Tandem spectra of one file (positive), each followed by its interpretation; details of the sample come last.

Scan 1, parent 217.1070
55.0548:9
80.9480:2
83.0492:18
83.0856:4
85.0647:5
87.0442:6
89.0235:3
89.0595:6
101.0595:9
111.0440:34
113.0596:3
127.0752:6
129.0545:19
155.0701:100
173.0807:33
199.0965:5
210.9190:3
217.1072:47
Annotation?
The ion is C10H17O5+. Confidence 0.99. Retention 2.7 min.
Peak formulas, by exact mass: 55.0548 = C4H7+; 83.0492 = C5H7O+; 85.0647 = C5H9O+; 87.0442 = C4H7O2+; 89.0595 = C4H9O2+; 101.0595 = C5H9O2+; 111.0440 = C6H7O2+; 127.0752 = C7H11O2+ (loss of C3H6O3); 129.0545 = C6H9O3+ (loss of C4H8O2); 155.0701 = C8H11O3+ (loss of C2H6O2); 173.0807 = C8H13O4+ (loss of C2H4O); 199.0965 = C10H15O4+ (loss of H2O); 217.1072 = C10H17O5+ (precursor)

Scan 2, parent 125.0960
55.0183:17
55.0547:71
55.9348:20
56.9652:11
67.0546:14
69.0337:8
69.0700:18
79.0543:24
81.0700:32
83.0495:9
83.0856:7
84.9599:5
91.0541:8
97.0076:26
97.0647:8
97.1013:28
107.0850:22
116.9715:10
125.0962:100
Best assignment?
The ion is C8H13O+. Confidence 1.00. Retention 2.8 min.
Peak formulas, by exact mass: 55.0183 = C3H3O+ (loss of C5H10); 55.0547 = C4H7+ (loss of C4H6O); 67.0546 = C5H7+ (loss of C3H6O); 69.0337 = C4H5O+ (loss of C4H8); 69.0700 = C5H9+ (loss of C3H4O); 79.0543 = C6H7+ (loss of C2H6O); 81.0700 = C6H9+ (loss of C2H4O); 83.0495 = C5H7O+ (loss of C3H6); 83.0856 = C6H11+ (loss of C2H2O); 91.0541 = C7H7+ (loss of CH6O); 97.0647 = C6H9O+ (loss of C2H4); 97.1013 = C7H13+ (loss of CO); 107.0850 = C8H11+ (loss of H2O); 125.0962 = C8H13O+ (precursor)

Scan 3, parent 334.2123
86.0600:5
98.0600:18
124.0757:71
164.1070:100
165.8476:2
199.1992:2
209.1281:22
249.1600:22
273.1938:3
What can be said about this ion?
Likely formula C18H27N3O3 ([M+H]+, ion C18H28N3O3+). Confidence 0.92. Retention 2.8 min.
Ranked candidates for C18H27N3O3 [M+H]+: 0.07 O=C1CCCN1C=CCC(CCN1CCCC1=O)N1CCCC1=O (in silico); 0.03 O=C1CCCN1C1CC(N2CCCC2=O)CC(N2CCCC2=O)C1 (in silico); 0.90 none of these
Peak formulas, by exact mass: 86.0600 = C4H8NO+; 98.0600 = C5H8NO+; 124.0757 = C7H10NO+; 164.1070 = C10H14NO+; 209.1281 = C11H17N2O2+; 249.1600 = C14H21N2O2+ (loss of C4H7NO)

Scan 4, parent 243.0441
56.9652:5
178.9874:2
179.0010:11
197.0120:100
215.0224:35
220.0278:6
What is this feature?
No annotation. Retention 3.0 min.

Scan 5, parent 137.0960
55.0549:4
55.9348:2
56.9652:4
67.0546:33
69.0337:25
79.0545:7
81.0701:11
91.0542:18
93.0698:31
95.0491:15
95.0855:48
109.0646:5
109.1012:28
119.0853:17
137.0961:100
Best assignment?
The ion is C9H13O+. Confidence 1.00. Retention 3.1 min.
Peak formulas, by exact mass: 55.0549 = C4H7+ (loss of C5H6O); 67.0546 = C5H7+ (loss of C4H6O); 69.0337 = C4H5O+ (loss of C5H8); 79.0545 = C6H7+ (loss of C3H6O); 81.0701 = C6H9+ (loss of C3H4O); 91.0542 = C7H7+ (loss of C2H6O); 93.0698 = C7H9+ (loss of C2H4O); 95.0491 = C6H7O+ (loss of C3H6); 95.0855 = C7H11+ (loss of C2H2O); 109.0646 = C7H9O+ (loss of C2H4); 109.1012 = C8H13+ (loss of CO); 119.0853 = C9H11+ (loss of H2O); 137.0961 = C9H13O+ (precursor)

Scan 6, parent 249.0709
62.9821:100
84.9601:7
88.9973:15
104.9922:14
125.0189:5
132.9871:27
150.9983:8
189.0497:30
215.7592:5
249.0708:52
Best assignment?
No confident match or formula. Retention 3.1 min.

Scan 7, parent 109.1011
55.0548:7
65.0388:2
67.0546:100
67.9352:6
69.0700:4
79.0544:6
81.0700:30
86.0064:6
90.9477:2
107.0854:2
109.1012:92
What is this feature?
The ion is C8H13+. Confidence 1.00. Retention 3.2 min.
Peak formulas, by exact mass: 55.0548 = C4H7+ (loss of C4H6); 67.0546 = C5H7+ (loss of C3H6); 79.0544 = C6H7+ (loss of C2H6); 81.0700 = C6H9+ (loss of C2H4); 109.1012 = C8H13+ (precursor)

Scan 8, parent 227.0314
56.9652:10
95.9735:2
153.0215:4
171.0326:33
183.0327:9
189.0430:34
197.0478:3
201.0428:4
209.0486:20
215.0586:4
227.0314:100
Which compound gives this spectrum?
Unknown. Retention 3.2 min.

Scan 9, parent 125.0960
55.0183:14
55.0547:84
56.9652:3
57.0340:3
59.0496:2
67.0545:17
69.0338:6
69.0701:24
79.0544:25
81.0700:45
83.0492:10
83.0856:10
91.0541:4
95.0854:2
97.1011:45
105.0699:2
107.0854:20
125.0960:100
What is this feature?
The ion is C8H13O+. Confidence 1.00. Retention 3.2 min.
Peak formulas, by exact mass: 55.0183 = C3H3O+ (loss of C5H10); 55.0547 = C4H7+ (loss of C4H6O); 67.0545 = C5H7+ (loss of C3H6O); 69.0338 = C4H5O+ (loss of C4H8); 69.0701 = C5H9+ (loss of C3H4O); 79.0544 = C6H7+ (loss of C2H6O); 81.0700 = C6H9+ (loss of C2H4O); 83.0492 = C5H7O+ (loss of C3H6); 83.0856 = C6H11+ (loss of C2H2O); 91.0541 = C7H7+ (loss of CH6O); 97.1011 = C7H13+ (loss of CO); 107.0854 = C8H11+ (loss of H2O); 125.0960 = C8H13O+ (precursor)

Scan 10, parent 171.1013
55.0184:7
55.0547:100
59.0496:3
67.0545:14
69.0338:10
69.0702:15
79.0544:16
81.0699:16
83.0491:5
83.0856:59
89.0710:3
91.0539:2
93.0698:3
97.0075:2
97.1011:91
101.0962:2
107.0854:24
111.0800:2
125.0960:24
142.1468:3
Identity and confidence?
The ion is C9H15O3+. Class: Lactones. Confidence 1.00. Retention 3.3 min.
Peak formulas, by exact mass: 55.0184 = C3H3O+; 55.0547 = C4H7+; 67.0545 = C5H7+; 69.0338 = C4H5O+; 69.0702 = C5H9+; 79.0544 = C6H7+ (loss of C3H8O3); 81.0699 = C6H9+ (loss of C3H6O3); 83.0491 = C5H7O+ (loss of C4H8O2); 83.0856 = C6H11+ (loss of C3H4O3); 97.1011 = C7H13+ (loss of C2H2O3); 107.0854 = C8H11+ (loss of CH2O2 + H2O); 125.0960 = C8H13O+ (loss of CH2O2)

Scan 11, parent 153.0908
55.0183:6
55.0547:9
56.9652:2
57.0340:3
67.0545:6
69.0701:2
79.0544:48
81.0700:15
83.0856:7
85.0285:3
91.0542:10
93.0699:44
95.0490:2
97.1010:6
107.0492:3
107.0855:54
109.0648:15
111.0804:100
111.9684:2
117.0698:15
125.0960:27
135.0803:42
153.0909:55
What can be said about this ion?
The ion is C9H13O2+. Confidence 1.00. Retention 3.3 min.
Peak formulas, by exact mass: 55.0183 = C3H3O+ (loss of C6H10O); 55.0547 = C4H7+ (loss of C5H6O2); 67.0545 = C5H7+ (loss of C4H6O2); 79.0544 = C6H7+ (loss of C3H6O2); 81.0700 = C6H9+ (loss of C3H4O2); 83.0856 = C6H11+ (loss of C3H2O2); 91.0542 = C7H7+ (loss of C2H6O2); 93.0699 = C7H9+ (loss of C2H4O2); 97.1010 = C7H13+ (loss of C2O2); 107.0855 = C8H11+ (loss of CH2O2); 109.0648 = C7H9O+ (loss of C2H4O); 111.0804 = C7H11O+ (loss of C2H2O); 117.0698 = C9H9+ (loss of 2 H2O); 125.0960 = C8H13O+ (loss of CO); 135.0803 = C9H11O+ (loss of H2O); 153.0909 = C9H13O2+ (precursor)

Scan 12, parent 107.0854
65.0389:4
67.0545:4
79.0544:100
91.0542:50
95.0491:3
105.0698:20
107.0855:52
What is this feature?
The ion is C8H11+. Confidence 1.00. Retention 3.3 min.
Peak formulas, by exact mass: 65.0389 = C5H5+ (loss of C3H6); 67.0545 = C5H7+ (loss of C3H4); 79.0544 = C6H7+ (loss of C2H4); 91.0542 = C7H7+ (loss of CH4); 107.0855 = C8H11+ (precursor)

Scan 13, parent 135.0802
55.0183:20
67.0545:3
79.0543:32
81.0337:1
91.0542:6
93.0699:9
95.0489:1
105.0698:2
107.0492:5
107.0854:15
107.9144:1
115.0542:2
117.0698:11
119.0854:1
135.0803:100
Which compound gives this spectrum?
The ion is C9H11O+. Confidence 1.00. Co-elutes with scan 11, which gives this ion as a fragment: possibly formed in the source. Retention 3.3 min.
Peak formulas, by exact mass: 55.0183 = C3H3O+ (loss of C6H8); 67.0545 = C5H7+ (loss of C4H4O); 79.0543 = C6H7+ (loss of C3H4O); 91.0542 = C7H7+ (loss of C2H4O); 93.0699 = C7H9+ (loss of C2H2O); 105.0698 = C8H9+ (loss of CH2O); 107.0492 = C7H7O+ (loss of C2H4); 107.0854 = C8H11+ (loss of CO); 117.0698 = C9H9+ (loss of H2O); 135.0803 = C9H11O+ (precursor)

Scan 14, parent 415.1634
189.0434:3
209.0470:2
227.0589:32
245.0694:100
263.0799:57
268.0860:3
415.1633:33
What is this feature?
No confident match or formula. Retention 3.3 min.

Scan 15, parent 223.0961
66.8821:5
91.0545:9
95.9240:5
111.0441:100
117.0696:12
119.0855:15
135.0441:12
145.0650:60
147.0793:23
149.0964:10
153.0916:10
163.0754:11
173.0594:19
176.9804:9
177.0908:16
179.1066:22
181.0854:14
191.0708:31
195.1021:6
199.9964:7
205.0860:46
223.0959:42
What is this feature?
Likely formula C12H14O4 ([M+H]+, ion C12H15O4+). Confidence 0.92. Retention 3.4 min.
Peak formulas, by exact mass: 91.0545 = C7H7+; 111.0441 = C6H7O2+; 117.0696 = C9H9+; 119.0855 = C9H11+; 135.0441 = C8H7O2+ (loss of C4H8O2); 145.0650 = C10H9O+ (loss of C2H6O3); 149.0964 = C10H13O+ (loss of C2H2O3); 153.0916 = C9H13O2+ (loss of C3H2O2); 163.0754 = C10H11O2+ (loss of C2H4O2); 173.0594 = C11H9O2+ (loss of CH6O2); 177.0908 = C11H13O2+ (loss of CH2O2); 179.1066 = C11H15O2+ (loss of CO2); 181.0854 = C10H13O3+ (loss of C2H2O); 191.0708 = C11H11O3+ (loss of CH4O); 195.1021 = C11H15O3+ (loss of CO); 205.0860 = C12H13O3+ (loss of H2O); 223.0959 = C12H15O4+ (precursor)

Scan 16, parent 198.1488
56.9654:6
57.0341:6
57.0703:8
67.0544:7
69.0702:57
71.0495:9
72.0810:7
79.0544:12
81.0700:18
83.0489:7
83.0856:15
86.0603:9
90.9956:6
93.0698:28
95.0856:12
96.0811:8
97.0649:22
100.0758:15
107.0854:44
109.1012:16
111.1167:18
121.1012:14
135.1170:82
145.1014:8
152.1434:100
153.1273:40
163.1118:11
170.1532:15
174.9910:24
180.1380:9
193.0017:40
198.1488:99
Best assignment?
The ion is C11H20NO2+. Confidence 1.00. Retention 3.6 min.
Ranked candidates for C11H19NO2 [M+H]+: 0.11 azacyclododecane-2,12-dione, O=C1CCCCCCCCCC(=O)N1; 0.89 none of these
Peak formulas, by exact mass: 57.0341 = C3H5O+; 57.0703 = C4H9+; 67.0544 = C5H7+; 69.0702 = C5H9+; 71.0495 = C4H7O+; 72.0810 = C4H10N+; 79.0544 = C6H7+; 81.0700 = C6H9+; 83.0489 = C5H7O+; 83.0856 = C6H11+; 86.0603 = C4H8NO+; 93.0698 = C7H9+; 95.0856 = C7H11+; 96.0811 = C6H10N+; 97.0649 = C6H9O+; 100.0758 = C5H10NO+ (loss of C6H10O); 107.0854 = C8H11+ (loss of C3H9NO2); 109.1012 = C8H13+ (loss of C3H7NO2); 111.1167 = C8H15+ (loss of C3H5NO2); 121.1012 = C9H13+ (loss of C2H7NO2); 135.1170 = C10H15+ (loss of CH5NO2); 145.1014 = C11H13+ (loss of 2 H2O + NH3); 152.1434 = C10H18N+ (loss of CH2O2); 153.1273 = C10H17O+ (loss of CH3NO); 163.1118 = C11H15O+ (loss of H2O + NH3); 170.1532 = C10H20NO+ (loss of CO); 180.1380 = C11H18NO+ (loss of H2O); 198.1488 = C11H20NO2+ (precursor)

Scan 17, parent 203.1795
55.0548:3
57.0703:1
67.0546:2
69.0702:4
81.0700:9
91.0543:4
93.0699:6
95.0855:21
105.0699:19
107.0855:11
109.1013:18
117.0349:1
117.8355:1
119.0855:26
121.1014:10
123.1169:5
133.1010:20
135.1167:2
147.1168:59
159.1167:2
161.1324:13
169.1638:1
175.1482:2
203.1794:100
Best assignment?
The ion is C15H23+. Confidence 1.00. Retention 3.6 min.
Peak formulas, by exact mass: 55.0548 = C4H7+; 69.0702 = C5H9+; 81.0700 = C6H9+; 91.0543 = C7H7+; 93.0699 = C7H9+; 95.0855 = C7H11+; 105.0699 = C8H9+ (loss of C7H14); 107.0855 = C8H11+ (loss of C7H12); 109.1013 = C8H13+ (loss of C7H10); 119.0855 = C9H11+ (loss of C6H12); 121.1014 = C9H13+ (loss of C6H10); 123.1169 = C9H15+ (loss of C6H8); 133.1010 = C10H13+ (loss of C5H10); 147.1168 = C11H15+ (loss of C4H8); 161.1324 = C12H17+ (loss of C3H6); 203.1794 = C15H23+ (precursor)

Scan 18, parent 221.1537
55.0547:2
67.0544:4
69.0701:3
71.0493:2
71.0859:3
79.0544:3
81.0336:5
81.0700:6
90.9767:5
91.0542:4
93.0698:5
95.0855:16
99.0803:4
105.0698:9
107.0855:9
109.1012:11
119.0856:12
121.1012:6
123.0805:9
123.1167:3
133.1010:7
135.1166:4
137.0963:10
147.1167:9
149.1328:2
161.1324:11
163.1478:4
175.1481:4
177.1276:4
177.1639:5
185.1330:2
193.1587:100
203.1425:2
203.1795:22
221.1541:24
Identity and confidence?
The ion is C14H21O2+. Confidence 1.00. Retention 3.6 min.
Peak formulas, by exact mass: 67.0544 = C5H7+; 81.0336 = C5H5O+; 81.0700 = C6H9+; 93.0698 = C7H9+; 95.0855 = C7H11+; 105.0698 = C8H9+; 107.0855 = C8H11+; 109.1012 = C8H13+; 119.0856 = C9H11+; 121.1012 = C9H13+; 123.0805 = C8H11O+ (loss of C6H10O); 133.1010 = C10H13+ (loss of C4H8O2); 135.1166 = C10H15+ (loss of C4H6O2); 137.0963 = C9H13O+ (loss of C5H8O); 147.1167 = C11H15+ (loss of C3H6O2); 161.1324 = C12H17+ (loss of C2H4O2); 163.1478 = C12H19+ (loss of C2H2O2); 177.1276 = C12H17O+ (loss of C2H4O); 177.1639 = C13H21+ (loss of CO2); 193.1587 = C13H21O+ (loss of CO); 221.1541 = C14H21O2+ (precursor)

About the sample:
Source given for the study: environmental samples
MS platform: Q Exactive
Method: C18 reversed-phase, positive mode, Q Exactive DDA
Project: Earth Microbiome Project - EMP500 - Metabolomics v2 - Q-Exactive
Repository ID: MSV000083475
